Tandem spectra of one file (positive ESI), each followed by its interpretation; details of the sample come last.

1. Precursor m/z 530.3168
strong (>30%): 89.060 [C4H9O2+] 187.096 [C9H15O4+]
medium (5-30%): 87.044 [C4H7O2+] 125.060 [C7H9O2+] 133.086 143.070 [C7H11O3+] 169.086 [C9H13O3+] 177.112 [C8H17O4+] 231.123 [C11H19O5+] 275.149 [C13H23O6+] 319.175
weak (<5%): 67.016 69.070 73.029 73.065 79.054 81.070 90.063 97.065 101.060 131.070 134.089 141.091 151.075 185.117 188.100 447.348 495.279 [C23H43O11+]
What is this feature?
Ion C23H48NO12+, likely [M+NH4]+ of C23H44O12; structure open. Estimated probability 0.97. Retention 207 s.
Chance of each structure for C23H44O12 [M+NH4]+: O=C(O)CCCCCC(=O)OCCOCCOCCOCCOCCOCCOCCOCCO (in silico): 0.16 | none of these: 0.84

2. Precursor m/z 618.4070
strong (>30%): 89.060 [C4H9O2+] 187.133 [C10H19O3+]
medium (5-30%): 87.044 [C4H7O2+] 97.101 [C7H13+] 115.075 [C6H11O2+] 133.086 169.122 [C10H17O2+] 177.112 [C8H17O4+]
weak (<5%): 55.055 [C4H7+] 67.055 73.029 81.070 90.063 99.044 101.060 103.039 107.086 125.096 [C8H13O+] 131.070 170.126 185.117 188.136 215.128 231.160 257.138 447.348
Best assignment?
Ion C28H60NO13+, likely [M+NH4]+ of C28H56O13; structure open. Estimated probability 0.97. Retention 234 s.
Chance of each structure for C28H56O13 [M+NH4]+: O=C(CCCCCCCO)OCCOCCOCCOCCOCCOCCOCCOCCOCCOCCO (in silico): 0.16 | CCCCCC(O)CC(=O)OCCOCCOCCOCCOCCOCCOCCOCCOCCOCCO (in silico): 0.04 | none of these: 0.80

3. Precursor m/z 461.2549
strong (>30%): 95.049 [C6H7O+] 389.211 [C26H29O3+] 407.222 [C26H31O4+]
medium (5-30%): 59.050 [C3H7O+] 67.055 [C5H7+] 81.034 [C5H5O+] 83.086 [C6H11+] 95.086 [C7H11+] 97.101 [C7H13+] 99.044 [C5H7O2+] 107.086 [C8H11+] 119.086 [C9H11+] 121.101 [C9H13+] 133.101 145.065 [C10H9O+] 159.081 [C11H11O+] 171.081 [C12H11O+] 173.096 [C12H13O+] 211.112 [C15H15O+] 223.112 [C16H15O+] 229.086 [C14H13O3+] 237.127 [C17H17O+] 283.132 [C18H19O3+] 305.153 347.163 [C23H23O3+] 361.216 [C25H29O2+] 379.227 [C25H31O3+] 425.232 [C26H33O5+]
Which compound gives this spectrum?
Ion C26H37O7+, likely [M+H]+ of C26H36O7; structure open. Estimated probability 0.95. Retention 265 s.

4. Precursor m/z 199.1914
strong (>30%): 60.056 72.081 [C4H10N+] 114.103 [C5H12N3+] 125.002 128.118 [C6H14N3+] 176.981 199.192 [C10H23N4+ precursor]
medium (5-30%): 56.965 69.070 [C5H9+] 84.960 89.107 [C4H13N2+] 97.008 97.076 [C5H9N2+] 106.992 128.951 131.129 [C5H15N4+] 146.961 158.003 174.985 175.955 175.984 176.013 182.165 [C10H20N3+] 194.991
weak (<5%): 70.065 86.096 [C5H12N+] 135.945 182.118
Annotation?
Ion C10H23N4+, likely [M+H]+ of C10H22N4; structure open. Estimated probability 0.93. Retention 146 s.
Chance of each structure for C10H22N4 [M+H]+: 1-(4-aminobutyl)-2-(3-methylbut-2-enyl)guanidine, CC(C)=CCNC(=N)NCCCCN: 0.53 | C=CC(C)(C)NC(=N)NCCCCN (in silico): 0.04 | none of these: 0.43

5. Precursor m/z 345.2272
strong (>30%): 81.070 [C6H9+] 89.060 [C4H9O2+] 93.070 [C7H9+] 97.101 [C7H13+] 107.085 [C8H11+] 121.101 [C9H13+] 125.096 [C8H13O+] 139.112 [C9H15O+] 149.096 [C10H13O+] 203.128 [C10H19O4+] 211.133 [C12H19O3+] 273.184 [C18H25O2+] 291.195 [C18H27O3+]
medium (5-30%): 67.055 [C5H7+] 69.070 [C5H9+] 79.054 [C6H7+] 83.086 [C6H11+] 95.085 [C7H11+] 119.086 [C9H11+] 131.086 [C10H11+] 133.086 175.112 [C12H15O+] 180.102 185.117 [C10H17O3+] 189.112 [C9H17O4+] 193.122 255.174 [C18H23O+] 309.205 [C18H29O4+]
Which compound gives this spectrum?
Ion C18H33O6+, likely [M+H]+ of C18H32O6; structure open. Estimated probability 0.97. Retention 245 s.
Chance of each structure for C18H32O6 [M+H]+: delta14-9-PhytoF, CCC(O)C=CC(O)C1CC(O)C(CCCCCCCC(=O)O)O1: 0.13 | FA 18:2+4O, CCC(O)C1CC(O)C(C=CC(O)CCCCCCCC(=O)O)O1: 0.08 | delta10-13-PhytoF, CCC1OC(C(O)C=CC(O)CCCCCCCC(=O)O)CC1O: 0.06 | delta14-10-PhytoF, CCC(O)C=CC1OC(C(O)CCCCCCCC(=O)O)CC1O: 0.04 | none of these: 0.69

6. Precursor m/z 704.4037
strong (>30%): 89.060 [C4H9O2+] 215.128 [C11H19O4+]
medium (5-30%): 73.029 [C3H5O2+] 87.044 [C4H7O2+] 99.044 [C5H7O2+] 103.039 [C4H7O3+] 125.096 [C8H13O+] 133.086 177.112 [C8H17O4+] 185.117 [C10H17O3+] 201.112 [C10H17O4+] 253.144 [C14H21O4+] 259.153 [C13H23O5+] 303.180 [C15H27O6+]
weak (<5%): 67.055 79.054 81.034 81.070 83.049 [C5H7O+] 97.101 [C7H13+] 107.086 131.070 216.131 254.146 271.154 272.157 317.160 347.207
Annotation?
Ion C31H62NO16+, likely [M+NH4]+ of C31H58O16; structure open. Estimated probability 0.93. Retention 251 s.
Chance of each structure for C31H58O16 [M+NH4]+: O=C(O)CCCCCCCC(=O)OCCOCCOCCOCCOCCOCCOCCOCCOCCOCCOCC(=O)O (in silico): 0.22 | none of these: 0.78

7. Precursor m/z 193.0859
strong (>30%): 56.965 98.060 123.044 [C7H7O2+] 133.101 135.044 [C8H7O2+] 149.060 [C9H9O2+] 193.085 [C11H13O3+ precursor]
medium (5-30%): 55.055 [C4H7+] 58.066 67.055 [C5H7+] 69.070 [C5H9+] 70.065 84.960 91.054 [C7H7+] 105.070 [C8H9+] 119.086 [C9H11+] 126.055 128.019 128.986 131.086 [C10H11+] 143.002 146.996 147.117 152.007 152.070 165.091 [C10H13O2+] 174.112 179.012
What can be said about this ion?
The ion is C11H13O3+. Estimated probability 0.97. Retention 165 s.
Chance of each structure for C11H12O3 [M+H]+: Helional, CC(C=O)Cc1ccc2c(c1)OCO2: 0.10 | Eugenyl formate, C=CCc1ccc(OC=O)c(OC)c1: 0.04 | Isoeugenol formate, CC=Cc1ccc(OC=O)c(OC)c1: 0.03 | none of these: 0.83

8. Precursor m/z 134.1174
strong (>30%): 134.117 [C6H16NO2+ precursor]
medium (5-30%): 72.081 [C4H10N+] 87.100 90.091 [C4H12NO+]
weak (<5%): 58.065 [C3H8N+] 70.065 [C4H8N+] 70.073 74.060 84.960 86.096 [C5H12N+] 88.076 [C4H10NO+] 98.060 106.086 116.070
Annotation?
The ion is C6H16NO2+. Estimated probability 1.00. Retention 18 s.
Chance of each structure: bis(2-hydroxyethyl)-dimethylazanium, C[N+](C)(CCO)CCO as [M]+: 0.46 | Ethyl diethanolamine, CCN(CCO)CCO as [M+H]+: 0.03 | none of these: 0.51

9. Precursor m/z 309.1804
strong (>30%): 96.044 [C5H6NO+] 166.086 [C9H12NO2+] 309.181 [C16H25N2O4+ precursor]
medium (5-30%): 55.055 [C4H7+] 59.050 [C3H7O+] 74.024 [C2H4NO2+] 83.086 [C6H11+] 86.096 [C5H12N+] 112.076 [C6H10NO+] 126.091 [C7H12NO+] 130.086 [C6H12NO2+] 132.102 [C6H14NO2+] 138.091 [C8H12NO+] 184.097 [C9H14NO3+] 286.932
weak (<5%): 57.070 [C4H9+] 69.070 83.049 [C5H7O+] 89.060 95.086 97.048 117.091 [C6H13O2+] 133.086 166.122 187.133 [C10H19O3+] 258.937 263.176 [C15H23N2O2+] 268.921
Best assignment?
Ion C16H25N2O4+, likely [M+H]+ of C16H24N2O4; structure open. Class: Carboxylic acids and derivatives. Estimated probability 0.75. Retention 197 s.

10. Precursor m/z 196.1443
strong (>30%): 95.060 [C5H7N2+] 112.087 [C5H10N3+] 196.146 [C10H18N3O+ precursor]
medium (5-30%): 84.960 89.060 136.076 [C8H10NO+] 150.091 [C9H12NO+] 168.102 178.134 [C10H16N3+]
weak (<5%): 56.965 57.070 70.065 85.065 96.063 97.076 110.060 111.055 133.086 136.112 140.045 149.962 150.128 151.087 153.102 154.086 172.953 178.086 179.082
What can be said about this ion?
Ion C10H18N3O+, likely [M+H]+ of C10H17N3O; structure open. Estimated probability 0.94. Retention 44 s.

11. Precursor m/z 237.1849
strong (>30%): 81.070 [C6H9+] 95.085 [C7H11+] 109.101 [C8H13+] 121.101 [C9H13+] 195.149 209.165 213.923 237.183 [C15H25O2+ precursor]
medium (5-30%): 55.935 56.965 67.055 [C5H7+] 69.070 [C5H9+] 83.086 [C6H11+] 93.070 [C7H9+] 95.049 [C6H7O+] 97.101 [C7H13+] 107.085 [C8H11+] 123.117 [C9H15+] 137.133 [C10H17+] 139.112 [C9H15O+] 150.128 173.012 177.164 [C13H21+] 183.912 201.923 203.939 220.097 231.934
What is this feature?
The ion is C15H25O2+. Estimated probability 1.00. Retention 206 s.

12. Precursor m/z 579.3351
strong (>30%): 71.049 [C4H7O+] 87.044 [C4H7O2+] 89.060 [C4H9O2+] 133.086
medium (5-30%): 67.016 [C2H4NaO+] 73.029 [C3H5O2+] 73.065 [C4H9O+] 115.075 [C6H11O2+] 131.070 [C6H11O3+] 144.077 166.090 177.112 [C8H17O4+] 188.103 210.116 221.138 [C10H21O5+] 283.174 [C12H27O7+] 579.343
weak (<5%): 90.063 113.060 117.091 [C6H13O2+] 134.089 175.096 [C8H15O4+] 187.095 209.109 232.130 331.174 447.346 561.289
What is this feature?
Ion C26H52NaO12+, likely [M+Na]+ of C26H52O12; structure open. This ion alone may not settle the call. Estimated probability 0.92. Retention 231 s.

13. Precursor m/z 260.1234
strong (>30%): 260.124 [C10H18N3O5+ precursor]
medium (5-30%): 84.081 [C5H10N+] 86.096 [C5H12N+] 130.050 [C5H8NO3+] 146.092 [C5H12N3O2+] 147.076 [C5H11N2O3+] 200.103 [C8H14N3O3+] 242.113 [C10H16N3O4+]
weak (<5%): 70.065 [C4H8N+] 72.081 [C4H10N+] 84.960 86.060 [C4H8NO+] 87.044 [C4H7O2+] 114.066 [C4H8N3O+] 119.019 130.086 [C6H12NO2+] 144.102 [C7H14NO2+] 146.027 173.049 182.093 [C8H12N3O2+] 214.143 218.087 218.948 218.983 236.960 238.059 242.139 255.017
Which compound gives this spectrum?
The ion is C10H18N3O5+. Estimated probability 0.99. Retention 23 s.

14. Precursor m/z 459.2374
strong (>30%): 95.049 [C6H7O+] 339.196 [C22H27O3+] 381.206 [C24H29O4+] 399.217 [C24H31O5+]
medium (5-30%): 67.055 [C5H7+] 81.034 [C5H5O+] 81.070 [C6H9+] 89.060 107.086 [C8H11+] 109.101 [C8H13+] 119.086 [C9H11+] 133.086 145.101 [C11H13+] 147.117 [C11H15+] 157.101 [C12H13+] 159.117 [C12H15+] 171.117 [C13H15+] 185.096 [C13H13O+] 199.133 [C11H19O3+] 293.190 [C21H25O+] 321.184 [C22H25O2+] 337.180 [C22H25O3+] 340.199 355.191 [C22H27O4+] 363.196 [C24H27O3+] 400.220 423.217 [C26H31O5+] 459.243
Annotation?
The ion is C26H35O7+. Estimated probability 1.00. Retention 268 s.

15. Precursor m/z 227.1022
strong (>30%): 70.065 [C4H8N+] 84.044 [C4H6NO+] 87.044 [C4H7O2+] 103.039 [C4H7O3+] 181.097 [C9H13N2O2+] 209.091 [C10H13N2O3+]
medium (5-30%): 59.050 [C3H7O+] 77.060 [C3H9O2+] 84.081 [C5H10N+] 89.060 [C4H9O2+] 101.060 [C5H9O2+] 111.044 [C6H7O2+] 113.964 116.071 [C5H10NO2+] 126.055 [C6H8NO2+] 131.974 163.097 184.969 191.092 195.123 199.108 [C9H15N2O3+] 203.939 208.096 209.128 227.103 [C10H15N2O4+ precursor]
weak (<5%): 84.960 110.060 [C6H8NO+] 180.101
What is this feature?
Ion C10H15N2O4+, likely [M+H]+ of C10H14N2O4; structure open. Class: Carboxylic acids and derivatives. Estimated probability 0.95. Retention 29 s.
Chance of each structure for C10H14N2O4 [M+H]+: Cyclo(Pro-Glu), O=C(O)CCC1NC(=O)C2CCCN2C1=O: 0.44 | none of these: 0.56

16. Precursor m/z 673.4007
strong (>30%): 89.060 [C4H9O2+] 215.128 [C11H19O4+]
medium (5-30%): 87.044 [C4H7O2+] 97.101 [C7H13+] 125.096 [C8H13O+] 133.086 216.131 259.154 [C13H23O5+] 303.180 [C15H27O6+]
weak (<5%): 55.055 67.055 73.029 79.054 81.070 83.086 91.054 93.070 99.044 [C5H7O2+] 103.039 107.085 177.113 189.112 197.117 241.144 285.169 295.137 347.204 447.345
Identity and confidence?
The ion is C31H61O15+. Estimated probability 0.97. Retention 249 s.

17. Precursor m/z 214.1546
strong (>30%): 146.092 [C5H12N3O2+] 214.156 [C10H20N3O2+ precursor]
medium (5-30%): 60.056 69.070 [C5H9+] 84.960 86.060 [C4H8NO+] 87.044 [C4H7O2+] 104.070 [C4H10NO2+] 128.082 [C5H10N3O+] 158.928 168.081 176.938 194.949 204.933 209.060
weak (<5%): 56.965 86.097 102.970 111.055 126.055 129.066 147.097 154.065 181.065 186.923 191.050 193.946 203.023
Annotation?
Ion C10H20N3O2+, likely [M+H]+ of C10H19N3O2; structure open. Estimated probability 0.94. Retention 130 s.
Chance of each structure for C10H19N3O2 [M+H]+: CC(C)=CCNC(N)=NCCCC(=O)O: 0.21 | N-(3-carboxypropyl)-N-(3-methyl-2-butenyl) guanidine, CC(C)=CCN(CCCC(=O)O)C(=N)N: 0.10 | CC(C)=CCOC(=O)CCCN=C(N)N (in silico): 0.06 | none of these: 0.63

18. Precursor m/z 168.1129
strong (>30%): 95.060 [C5H7N2+] 112.087 [C5H10N3+] 128.019 168.113 [C8H14N3O+ precursor]
medium (5-30%): 84.960 96.044 [C5H6NO+] 100.024 102.970 109.076 [C6H9N2+] 118.035 146.030 150.055 150.102 [C8H12N3+] 152.071
weak (<5%): 57.034 72.081 89.060 96.063 105.003 110.009 110.060 120.981 122.060 126.055 134.060 136.045 144.032 164.040
Which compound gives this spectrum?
Ion C8H14N3O+, likely [M+H]+ of C8H13N3O; structure open. Estimated probability 0.95. Retention 20 s.
Chance of each structure for C8H13N3O [M+H]+: N-[2-(1H-imidazol-5-yl)ethyl]propanamide, CCC(=O)NCCc1cnc[nH]1 (in silico): 0.11 | none of these: 0.89

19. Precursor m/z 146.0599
strong (>30%): 118.065 [C8H8N+] 146.060 [C9H8NO+ precursor]
medium (5-30%): 71.049 84.960 99.044 119.069 122.019
weak (<5%): 56.965 57.034 72.081 81.034 83.049 85.028 86.956 91.054 [C7H7+] 97.023 100.047 100.076 100.112 102.970 111.020 120.981 121.966 123.964 126.015 127.039 135.020 143.997
Identity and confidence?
The ion is C9H8NO+. Estimated probability 1.00. Retention 174 s.

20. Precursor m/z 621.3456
strong (>30%): 89.060 [C4H9O2+] 621.346 [C28H54NaO13+ precursor]
medium (5-30%): 73.029 [C3H5O2+] 87.044 [C4H7O2+] 133.086 177.112 [C8H17O4+] 357.159
weak (<5%): 67.016 [C2H4NaO+] 73.065 [C4H9O+] 80.054 81.070 [C6H9+] 90.063 102.067 131.070 [C6H11O3+] 134.089 144.077 155.099 166.089 188.103 210.117 221.138 [C10H21O5+] 232.129 254.142 283.174 [C12H27O7+] 339.148 375.167 419.224 [C18H36NaO9+] 447.346 [C26H48NaO4+]
Best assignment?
Ion C28H54NaO13+, likely [M+Na]+ of C28H54O13; structure open. This ion alone may not settle the call. Estimated probability 0.91. Retention 259 s.

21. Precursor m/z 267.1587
strong (>30%): 95.086 [C7H11+] 105.070 [C8H9+] 107.086 [C8H11+] 113.096 [C7H13O+] 115.075 [C6H11O2+] 119.086 [C9H11+] 131.086 [C10H11+] 145.101 [C11H13+] 159.117 [C12H15+] 161.133 [C12H17+] 163.112 [C11H15O+] 187.148 [C14H19+] 189.127 [C13H17O+] 203.143 [C14H19O+] 205.159 [C14H21O+] 221.154 [C14H21O2+] 231.138 [C15H19O2+] 249.148 [C15H21O3+] 267.158 [C15H23O4+ precursor]
medium (5-30%): 69.070 [C5H9+] 73.065 [C4H9O+] 81.070 [C6H9+] 99.080 [C6H11O+] 121.101 [C9H13+] 149.096 [C10H13O+] 165.091 [C10H13O2+] 175.148 [C13H19+] 185.132 [C14H17+]
Identity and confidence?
The ion is C15H23O4+. Estimated probability 1.00. Retention 173 s.

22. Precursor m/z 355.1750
strong (>30%): 175.112 [C12H15O+] 235.133 [C14H19O3+]
medium (5-30%): 91.054 [C7H7+] 105.070 [C8H9+] 117.070 [C9H9+] 119.086 [C9H11+] 129.070 [C10H9+] 131.086 [C10H11+] 133.101 142.078 [C11H10+•] 147.081 [C10H11O+] 157.101 [C12H13+] 236.136 295.152 355.172 [C18H27O7+ precursor]
weak (<5%): 67.055 73.029 89.060 93.070 95.049 [C6H7O+] 107.086 121.065 [C8H9O+] 133.065 135.117 147.117 176.115 193.122 294.243
What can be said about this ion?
Ion C18H27O7+, likely [M+H]+ of C18H26O7; structure open. Estimated probability 0.93. Retention 264 s.

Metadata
Organism or sample type: Homo sapiens
Mass spectrometer: Q Exactive
Study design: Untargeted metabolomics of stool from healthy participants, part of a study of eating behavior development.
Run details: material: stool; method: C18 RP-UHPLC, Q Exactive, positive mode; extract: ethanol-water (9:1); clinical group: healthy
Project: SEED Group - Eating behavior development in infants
Keywords: Metabolomics
Repository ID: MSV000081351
